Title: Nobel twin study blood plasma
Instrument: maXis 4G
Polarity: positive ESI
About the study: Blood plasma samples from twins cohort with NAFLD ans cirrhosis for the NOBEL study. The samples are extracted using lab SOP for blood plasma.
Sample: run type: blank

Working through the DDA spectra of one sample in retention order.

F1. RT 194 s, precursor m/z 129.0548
(129.0566 182),(119.0051 40),(110.0579 55),(105.0381 69),(101.0594 1000) [C5H9O2+],(88.0248 74),(79.0207 68)
Result: C6H9O3+; most likely C6H8O3 as [M+H]+. No structure assigned. Confidence 0.92.
Candidates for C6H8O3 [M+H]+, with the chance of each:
- Furaneol, CC1=C(O)C(=O)C(C)O1: 0.37
- 5-methylperoxypenta-2,4-dienal, COOC=CC=CC=O: 0.09
- [(E)-4-oxopent-2-en-3-yl] formate, CC=C(OC=O)C(C)=O: 0.03
- something else: 0.51

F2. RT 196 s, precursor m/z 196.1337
(196.1323 361) [C11H18NO2+ (precursor)],(194.1581 173),(185.0532 111),(179.1063 99) [C11H15O2+],(171.1132 127),(163.0493 123),(161.1120 120),(159.1193 117),(155.1307 287),(155.0723 99),(154.1227 1000) [C9H16NO+],(154.0450 114),(138.0687 198),(137.0955 235) [C9H13O+],(126.9979 117),(109.0656 219) [C7H9O+],(97.0670 130),(83.0219 136)
Result: Composition C11H18NO2+; not identified further. Confidence 0.98.

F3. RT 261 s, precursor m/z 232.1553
(232.1523 102) [C11H22NO4+ (precursor)],(212.1096 54),(181.0357 114),(179.0256 56),(178.9529 65),(176.9421 58),(174.9885 60),(174.1083 56),(171.0978 68),(143.9465 56),(142.9180 67),(127.1100 247),(125.9856 53),(113.9580 81),(106.0738 60),(106.0501 1000) [C3H8NO3+],(106.0133 102) [C2H4NO4+],(88.0373 60)
Result: Composition C11H22NO4+; not identified further. Likely class: Carboxylic acids and derivatives. Confidence 0.98.

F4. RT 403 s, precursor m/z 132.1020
(132.1058 215),(127.0028 130),(118.9156 55),(113.9651 176),(97.0262 104),(86.0966 1000) [C5H12N+]
Result: C6H14NO2+; most likely C6H13NO2 as [M+H]+. No structure assigned. Likely class: Carboxylic acids and derivatives. Confidence 0.94.
Candidates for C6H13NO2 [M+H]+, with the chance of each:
- Isoleucine, CCC(C)C(N)C(=O)O: 0.30
- Leucine, CC(C)CC(N)C(=O)O: 0.04
- something else: 0.66

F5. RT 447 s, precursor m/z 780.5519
(780.5534 319) [C44H79NO8P+ (precursor)],(775.4592 35),(761.2732 49),(736.0467 56),(716.0070 37),(693.9923 81),(660.9314 40),(608.3142 36),(593.0413 36),(443.2476 34),(426.7703 35),(201.1215 47),(185.0754 140),(184.0731 1000),(136.0775 42),(124.9970 37),(120.0809 75) [C8H10N+],(84.0409 39)
Result: phosphatidylcholine; PC 36:5; C44H78NO8P; [M+H]+. Sum composition; the individual chains are not resolved.

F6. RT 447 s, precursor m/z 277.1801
(251.0793 83),(222.1259 254) [C13H18O3+•],(221.1164 888) [C13H17O3+],(221.0868 83),(212.8696 160),(203.1088 213),(203.0069 101),(202.0411 95),(173.0102 118),(165.0532 299),(159.0085 130),(149.0156 107),(147.0448 1000) [C9H7O2+],(146.9913 101),(142.9709 98),(137.0350 112),(132.1003 83),(119.0470 80)
Result: Composition C17H25O3+; not identified further. Confidence 0.93.

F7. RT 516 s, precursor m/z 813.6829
(813.6849 86) [C47H94N2O6P+ (precursor)],(811.6183 63),(810.6058 122),(809.5849 27),(734.7592 27),(580.1771 27),(482.1144 27),(321.1875 33),(316.1414 26),(315.9174 27),(304.9301 29),(280.8775 27),(218.1310 26),(185.0752 153),(184.0726 1000),(130.0870 36),(124.9985 53) [C4HN2O3+],(86.0966 77) [C5H12N+]
Result: sphingomyelin; SM 42:2;O2; C47H93N2O6P; [M+H]+.

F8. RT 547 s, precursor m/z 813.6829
(813.6863 48) [C47H94N2O6P+ (precursor)],(811.6006 53),(810.6055 75),(810.5261 19),(809.5873 22),(809.5284 17),(796.7039 19),(795.6074 30),(752.5828 18),(582.9305 17),(334.1823 20),(195.0979 18),(194.0495 18),(185.0761 77),(184.0737 1000),(130.0650 17),(125.0001 109) [C2H6O4P+],(98.9843 31)
Result: Level 3: SM 42:2;O2 | C47H93N2O6P | [M+H]+. Only the total of carbons and double bonds is known.

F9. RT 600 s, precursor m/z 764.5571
(764.5510 76) [C44H79NO7P+ (precursor)],(762.6028 23),(762.5540 12),(761.5847 19),(760.6313 14),(760.5730 12),(589.2441 11),(572.9741 11),(258.0650 12),(185.0770 109),(184.0736 1000),(166.0513 11),(146.9828 14),(125.0006 84) [C2H6O4P+],(104.1086 12)
Result: Level 3: PC O-36:6 | C44H78NO7P | [M+H]+.

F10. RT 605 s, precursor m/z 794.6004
(794.5950 113),(791.5845 13),(651.5278 17),(186.0779 16),(185.0757 67),(184.0732 1000),(146.9801 11),(124.9995 79) [C2H6O4P+],(86.0966 41) [C5H12N+]
Result: C46H85NO7P+; most likely C46H84NO7P as [M+H]+. No structure assigned. Likely class: Glycerophospholipids. Confidence 0.96.

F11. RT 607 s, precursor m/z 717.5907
(717.5933 117) [C40H82N2O6P+ (precursor)],(714.3895 27),(669.4896 26),(657.5412 23),(577.2833 24),(571.8337 22),(520.2650 22),(443.0149 25),(405.3080 27),(384.2718 33),(371.3222 22),(305.1837 39),(282.2730 24),(196.0401 32),(185.0684 29),(184.0727 1000),(124.9996 115) [C2H6O4P+],(101.0595 22)
Result: SM 35:1;O2, C40H81N2O6P, [M+H]+; sphingomyelin by its class-specific fragments.

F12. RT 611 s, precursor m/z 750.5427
(747.5680 18),(610.5256 11),(609.5286 28),(483.2748 10),(390.2734 22),(387.2895 13),(361.2820 24),(285.2313 13),(222.0166 11),(184.0732 1000),(146.9820 14),(133.1033 14),(127.0064 13),(125.0003 103) [C2H6O4P+],(121.1026 11),(86.0965 12)
Result: Composition C43H77NO7P+; not identified further. Likely class: Glycerophospholipids. Confidence 0.97.
